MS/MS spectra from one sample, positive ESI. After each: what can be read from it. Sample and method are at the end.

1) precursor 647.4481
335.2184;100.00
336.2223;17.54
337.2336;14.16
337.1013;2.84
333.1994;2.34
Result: The ion is C36H64NaO8+. RT = 5.7 min.
Assigned peaks: 335.2184 C18H32NaO4+; 337.2336 C18H34NaO4+

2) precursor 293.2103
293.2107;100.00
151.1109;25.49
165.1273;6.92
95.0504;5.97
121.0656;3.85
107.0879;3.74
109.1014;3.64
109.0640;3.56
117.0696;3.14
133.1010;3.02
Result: The ion is C18H29O3+. RT = 6.2 min.
Assigned peaks: 109.0640 C7H9O+; 109.1014 C8H13+; 117.0696 C9H9+; 121.0656 C8H9O+; 133.1010 C10H13+; 151.1109 C10H15O+; 165.1273 C11H17O+; 293.2107 C18H29O3+ (precursor)

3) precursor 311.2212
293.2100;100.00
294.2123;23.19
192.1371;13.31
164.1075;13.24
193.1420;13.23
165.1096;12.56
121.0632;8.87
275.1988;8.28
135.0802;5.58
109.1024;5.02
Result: C18H31O4+; most likely C18H30O4 as [M+H]+. No structure assigned. RT = 6.2 min.
Assigned peaks: 135.0802 C9H11O+; 293.2100 C18H29O3+

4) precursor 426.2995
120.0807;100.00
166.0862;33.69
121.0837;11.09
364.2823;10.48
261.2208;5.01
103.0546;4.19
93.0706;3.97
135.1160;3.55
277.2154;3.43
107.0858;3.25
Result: C27H40NO3+; most likely C27H39NO3 as [M+H]+. No structure assigned. Likely class: Carboxylic acids and derivatives. RT = 6.7 min.
Assigned peaks: 103.0546 C8H7+; 120.0807 C8H10N+; 166.0862 C9H12NO2+; 261.2208 C18H29O+

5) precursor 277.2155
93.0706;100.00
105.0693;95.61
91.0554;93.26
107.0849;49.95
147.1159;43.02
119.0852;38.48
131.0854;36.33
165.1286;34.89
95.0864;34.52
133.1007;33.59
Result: The ion is C18H29O2+. RT = 6.7 min.
Assigned peaks: 93.0706 C7H9+; 95.0864 C7H11+; 105.0693 C8H9+; 107.0849 C8H11+; 119.0852 C9H11+; 131.0854 C10H11+; 133.1007 C10H13+; 147.1159 C11H15+

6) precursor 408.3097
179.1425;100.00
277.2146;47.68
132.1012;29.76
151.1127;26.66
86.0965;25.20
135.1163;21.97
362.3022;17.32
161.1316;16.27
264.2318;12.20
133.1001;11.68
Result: C24H42NO4+; most likely C24H41NO4 as [M+H]+. No structure assigned. RT = 6.8 min.
Assigned peaks: 86.0965 C5H12N+; 132.1012 C6H14NO2+; 135.1163 C10H15+; 161.1316 C12H17+; 179.1425 C12H19O+; 264.2318 C17H30NO+

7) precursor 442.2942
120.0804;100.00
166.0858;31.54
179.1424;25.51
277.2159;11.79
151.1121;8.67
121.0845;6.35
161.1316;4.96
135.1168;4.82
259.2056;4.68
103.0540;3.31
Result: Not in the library, but it fragments like FA 18:3 amide of phenylalanine offset by +15.9949 = +O. (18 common, 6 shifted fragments) Likely C27H39NO4, observed as [M+H]+. Likely change: an extra oxygen (hydroxylated or oxidized form). Treat the relationship as a lead only. RT = 6.8 min.
Assigned peaks: 103.0540 C8H7+; 120.0804 C8H10N+; 135.1168 C10H15+; 151.1121 C10H15O+; 161.1316 C12H17+; 166.0858 C9H12NO2+; 179.1424 C12H19O+; 259.2056 C18H27O+; 277.2159 C18H29O2+

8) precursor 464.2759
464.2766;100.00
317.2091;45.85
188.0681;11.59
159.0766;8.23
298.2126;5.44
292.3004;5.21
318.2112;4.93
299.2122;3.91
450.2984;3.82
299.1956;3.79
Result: C27H39NNaO4+; most likely C27H39NO4 as [M+Na]+. No structure assigned. Likely class: Carboxylic acids and derivatives. Another ion of the same compound would help confirm this. RT = 6.8 min.
Assigned peaks: 188.0681 C9H11NNaO2+; 317.2091 C18H30NaO3+

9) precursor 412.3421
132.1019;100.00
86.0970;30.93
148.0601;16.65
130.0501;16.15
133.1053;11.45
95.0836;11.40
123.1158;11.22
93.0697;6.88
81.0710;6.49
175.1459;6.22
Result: The ion is C24H46NO4+. Likely class: Carboxylic acids and derivatives. RT = 6.9 min.
Assigned peaks: 86.0970 C5H12N+; 93.0697 C7H9+; 123.1158 C9H15+; 130.0501 C5H8NO3+; 132.1019 C6H14NO2+; 148.0601 C5H10NO4+

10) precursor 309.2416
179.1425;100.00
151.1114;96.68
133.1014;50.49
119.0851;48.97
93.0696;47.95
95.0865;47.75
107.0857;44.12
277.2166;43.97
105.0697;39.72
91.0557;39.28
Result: The ion is C19H33O3+. RT = 7.5 min.
Assigned peaks: 93.0696 C7H9+; 105.0697 C8H9+; 107.0857 C8H11+; 119.0851 C9H11+; 133.1014 C10H13+; 151.1114 C10H15O+; 179.1425 C12H19O+; 277.2166 C18H29O2+

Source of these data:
Source: Mus musculus
Mass spectrometer: impact
Health: healthy
Method: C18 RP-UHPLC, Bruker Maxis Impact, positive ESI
Extract: methanol-water (1:1)
Material: caecum tissue
Data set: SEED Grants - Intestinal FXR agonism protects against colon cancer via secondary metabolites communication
